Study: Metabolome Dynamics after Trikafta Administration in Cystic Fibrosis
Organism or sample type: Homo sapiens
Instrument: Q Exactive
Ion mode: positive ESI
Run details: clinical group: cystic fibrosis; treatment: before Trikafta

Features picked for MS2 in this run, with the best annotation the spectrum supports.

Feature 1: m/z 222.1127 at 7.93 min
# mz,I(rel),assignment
58.0654,48,C3H8N+
59.0732,7,
81.0708,5,C6H9+
91.0542,36,C7H7+
107.0492,11,C7H7O+
114.0017,5,
118.0414,18,C8H6O+•
119.0492,55,C8H7O+
125.9107,4,
135.0443,41,C8H7O2+ (C4H9NO lost)
163.0390,14,C9H7O3+ (C3H9N lost)
178.1227,28,C11H16NO+ (CO2 lost)
222.1124,100,precursor
Call: Composition C12H16NO3+; not identified further. Confidence 1.00.

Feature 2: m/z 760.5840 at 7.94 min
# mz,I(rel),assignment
54.9718,2,
60.0809,7,C3H10N+
65.9936,2,
86.0963,25,C5H12N+
124.9999,18,C2H6O4P+
184.0733,100,C5H15NO4P+
545.0823,3,
760.5864,5,precursor
Call: phosphatidylcholine; PC 34:1; C42H82NO8P; [M+H]+. Sum composition; the individual chains are not resolved.

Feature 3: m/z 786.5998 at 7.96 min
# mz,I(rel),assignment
60.0809,8,C3H10N+
71.0729,4,
86.0964,33,C5H12N+
87.0812,2,
124.9999,24,C2H6O4P+
143.1810,3,
184.0733,100,C5H15NO4P+
292.8430,3,
Call: Level 3: PC 36:2 | C44H84NO8P | [M+H]+. Only the total of carbons and double bonds is known.

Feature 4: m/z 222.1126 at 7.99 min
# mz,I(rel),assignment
58.0654,61,C3H8N+
59.0731,12,
91.0542,45,C7H7+
118.0412,15,C8H6O+•
119.0493,56,C8H7O+
135.0440,40,C8H7O2+ (C4H9NO lost)
136.9190,7,
138.0271,6,
163.0388,18,C9H7O3+ (C3H9N lost)
178.1224,46,C11H16NO+ (CO2 lost)
222.1124,100,precursor
Call: Composition C12H16NO3+; not identified further. Confidence 1.00.

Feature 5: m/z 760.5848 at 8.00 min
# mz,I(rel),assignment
60.0810,7,C3H10N+
71.0729,3,
86.0964,33,C5H12N+
98.9842,2,
104.1069,3,
124.9998,21,C2H6O4P+
184.0733,100,C5H15NO4P+
760.5898,5,precursor
Call: PC 34:1, C42H82NO8P, [M+H]+; phosphatidylcholine by its class-specific fragments.

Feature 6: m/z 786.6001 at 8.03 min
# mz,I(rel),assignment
60.0810,9,C3H10N+
71.0730,3,
86.0964,46,C5H12N+
98.9840,2,
104.1069,3,
124.9998,28,C2H6O4P+
184.0733,100,C5H15NO4P+
284.1769,1,
337.0148,1,
429.4029,1,
661.1735,1,
677.3205,2,
786.5930,5,precursor
Call: PC 36:2, C44H84NO8P, [M+H]+; phosphatidylcholine by its class-specific fragments. Only the total of carbons and double bonds is known.

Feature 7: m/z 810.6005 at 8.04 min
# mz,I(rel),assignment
60.0810,7,C3H10N+
71.0732,4,
86.0964,31,C5H12N+
98.9842,5,H4O4P+
125.0000,19,C2H6O4P+
147.1009,4,C7H15O3+
184.0735,100,C5H15NO4P+
212.9038,4,
302.0674,4,
469.4014,5,
602.0422,4,
810.5980,7,precursor
Call: Level 3: PC 38:4 | C46H84NO8P | [M+H]+. Sum composition; the individual chains are not resolved.

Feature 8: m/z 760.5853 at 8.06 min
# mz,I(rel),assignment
60.0810,6,C3H10N+
71.0731,2,
86.0965,37,C5H12N+
98.9840,3,
104.1069,2,
125.0000,22,C2H6O4P+
184.0735,100,C5H15NO4P+
760.5849,5,precursor
Call: PC 34:1, C42H82NO8P, [M+H]+; phosphatidylcholine by its class-specific fragments.

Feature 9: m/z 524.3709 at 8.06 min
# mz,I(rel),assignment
60.0810,7,C3H10N+
71.0730,1,
86.0964,27,C5H12N+
104.1068,2,
124.9998,19,C2H6O4P+
160.1597,1,
184.0733,100,C5H15NO4P+
218.1603,1,
442.9135,1,
524.3683,4,precursor
Call: Level 3: LPC 18:0 | C26H54NO7P | [M+H]+. The spectrum gives chain length, not branching or attachment site.

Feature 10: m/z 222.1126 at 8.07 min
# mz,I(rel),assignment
58.0653,41,C3H8N+
59.0731,7,
81.0275,5,
91.0543,33,C7H7+
97.9155,5,
107.0491,6,C7H7O+
117.8616,5,
118.0414,14,C8H6O+•
119.0493,40,C8H7O+
135.0441,35,C8H7O2+ (C4H9NO lost)
163.0388,15,C9H7O3+ (C3H9N lost)
178.1228,37,C11H16NO+ (CO2 lost)
222.1124,100,precursor
Call: Composition C12H16NO3+; not identified further. Confidence 1.00.

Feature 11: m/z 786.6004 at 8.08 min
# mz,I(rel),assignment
60.0810,8,C3H10N+
71.0728,4,
86.0964,38,C5H12N+
98.9841,4,
104.1071,3,
124.9998,25,C2H6O4P+
184.0733,100,C5H15NO4P+
786.5998,5,precursor
Call: PC 36:2, C44H84NO8P, [M+H]+; phosphatidylcholine by its class-specific fragments.

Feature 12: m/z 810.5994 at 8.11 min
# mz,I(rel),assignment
71.0731,5,
86.0966,35,C5H12N+
107.9902,4,
124.9999,17,C2H6O4P+
184.0733,100,C5H15NO4P+
334.7656,5,
354.2438,6,C23H32NO2+
602.4493,5,
810.5938,6,precursor
Call: Lipid: PC 38:4 (C46H84NO8P, [M+H]+). Only the total of carbons and double bonds is known.

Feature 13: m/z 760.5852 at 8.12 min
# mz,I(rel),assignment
60.0810,7,C3H10N+
71.0730,3,
86.0964,35,C5H12N+
98.9841,2,
104.1068,2,
124.9999,23,C2H6O4P+
184.0733,100,C5H15NO4P+
760.5833,5,precursor
Call: Lipid: PC 34:1 (C42H82NO8P, [M+H]+).

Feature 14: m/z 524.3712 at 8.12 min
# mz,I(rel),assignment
60.0811,4,
69.0699,5,C5H9+
86.0964,41,C5H12N+
93.8957,3,
98.9838,4,H4O4P+
100.9054,4,
104.1067,3,
124.9998,20,C2H6O4P+
137.0193,3,
184.0734,100,C5H15NO4P+
204.7822,4,
266.9632,4,
339.2892,11,C21H39O3+
524.3701,6,precursor
Call: [M+H]+ of LPC 18:0, C26H54NO7P (rule-based lipid annotation). Branching and the place of the chain on the backbone are not determined.

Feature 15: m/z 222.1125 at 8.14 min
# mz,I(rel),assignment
58.0654,42,C3H8N+
59.0731,6,
72.9214,5,
91.0542,37,C7H7+
103.9993,5,
107.0493,9,C7H7O+
118.0411,12,C8H6O+•
119.0494,40,C8H7O+
135.0441,42,C8H7O2+ (C4H9NO lost)
163.0388,14,C9H7O3+ (C3H9N lost)
178.1227,43,C11H16NO+ (CO2 lost)
222.1123,100,precursor
Call: Composition C12H16NO3+; not identified further. Confidence 1.00.

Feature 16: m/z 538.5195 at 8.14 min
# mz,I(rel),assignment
55.0543,5,C4H7+
67.0993,5,
82.0652,15,C5H8N+
93.0700,5,C7H9+
101.9554,5,
182.0247,5,
227.0847,7,
252.2704,8,
264.2682,100,C18H34N+
264.2941,8,
266.1277,6,
520.4330,6,
520.5104,11,C34H66NO2+ (H2O lost)
Call: C34H68NO3+; most likely C34H67NO3 as [M+H]+. No structure assigned. Confidence 1.00.

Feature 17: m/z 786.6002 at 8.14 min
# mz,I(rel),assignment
60.0810,7,C3H10N+
71.0730,3,
86.0964,36,C5H12N+
98.9843,3,
104.1068,2,
124.9999,22,C2H6O4P+
184.0733,100,C5H15NO4P+
786.6022,6,precursor
Call: Lipid: PC 36:2 (C44H84NO8P, [M+H]+).

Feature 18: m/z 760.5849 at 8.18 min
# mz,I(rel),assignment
60.0810,7,C3H10N+
71.0730,3,
86.0964,34,C5H12N+
98.9841,2,
104.1069,2,
124.9998,21,C2H6O4P+
184.0733,100,C5H15NO4P+
760.5842,6,precursor
Call: phosphatidylcholine; PC 34:1; C42H82NO8P; [M+H]+. Sum composition; the individual chains are not resolved.

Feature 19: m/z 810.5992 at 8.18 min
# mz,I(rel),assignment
60.0809,5,C3H10N+
69.9042,4,
86.0964,30,C5H12N+
124.9998,18,C2H6O4P+
184.0733,100,C5H15NO4P+
192.9707,4,
493.4615,5,C32H61O3+
498.6584,4,
586.9770,5,
Call: [M+H]+ of PC 38:4, C46H84NO8P (rule-based lipid annotation). Sum composition; the individual chains are not resolved.

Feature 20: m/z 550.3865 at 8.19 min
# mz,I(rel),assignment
60.0809,6,C3H10N+
64.9658,1,
69.9031,2,
71.0729,2,
86.0964,27,C5H12N+
98.9843,2,
119.0865,2,
124.9999,20,C2H6O4P+
184.0733,100,C5H15NO4P+
550.3850,5,precursor
Call: [M+H]+ of LPC 20:1, C28H56NO7P. Confidence 0.95.

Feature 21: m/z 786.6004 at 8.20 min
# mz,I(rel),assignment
60.0810,6,C3H10N+
71.0731,3,
86.0964,31,C5H12N+
98.9841,2,
104.1069,2,
124.9999,21,C2H6O4P+
184.0733,100,C5H15NO4P+
786.5993,5,precursor
Call: Level 3: PC 36:2 | C44H84NO8P | [M+H]+.

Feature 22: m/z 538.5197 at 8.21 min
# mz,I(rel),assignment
55.0546,6,C4H7+
56.0498,5,C3H6N+
57.0701,5,C4H9+
60.0446,3,
67.0543,5,C5H7+
79.0543,5,C6H7+
81.0697,6,C6H9+
82.0652,23,C5H8N+
83.0857,3,
93.0701,4,C7H9+
95.0857,3,
96.0807,4,
102.1178,3,
107.0855,3,
147.8136,2,
252.2686,8,C17H34N+
255.1993,3,
264.2682,100,C18H34N+
282.2787,8,C18H36NO+
366.7100,3,
403.0114,3,
520.5073,11,C34H66NO2+ (H2O lost)
Call: Level 3: Cer 18:1;O2/16:0 | C34H67NO3 | [M+H]+.

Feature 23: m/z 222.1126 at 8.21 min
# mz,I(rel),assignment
56.9781,6,
58.0654,62,C3H8N+
59.0730,8,
91.0542,43,C7H7+
107.0489,6,C7H7O+
118.0411,18,C8H6O+•
119.0492,54,C8H7O+
135.0439,39,C8H7O2+ (C4H9NO lost)
151.1672,7,
163.0390,14,C9H7O3+ (C3H9N lost)
178.1222,48,C11H16NO+ (CO2 lost)
222.1124,100,precursor
Call: Composition C12H16NO3+; not identified further. Confidence 1.00.

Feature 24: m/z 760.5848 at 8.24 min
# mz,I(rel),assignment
60.0810,7,C3H10N+
71.0730,3,
86.0964,37,C5H12N+
98.9842,2,
104.1070,2,
124.9999,25,C2H6O4P+
184.0733,100,C5H15NO4P+
760.5840,6,precursor
Call: Fragments are those of a phosphatidylcholine. Mass fits PC 34:1, C42H82NO8P, as [M+H]+. Sum composition; the individual chains are not resolved.

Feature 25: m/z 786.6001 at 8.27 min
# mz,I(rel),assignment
60.0810,9,C3H10N+
71.0731,4,
86.0964,49,C5H12N+
98.9843,3,
104.1071,3,
124.9999,33,C2H6O4P+
184.0733,100,C5H15NO4P+
786.6010,5,precursor
Call: Fragments are those of a phosphatidylcholine. Mass fits PC 36:2, C44H84NO8P, as [M+H]+. Sum composition; the individual chains are not resolved.
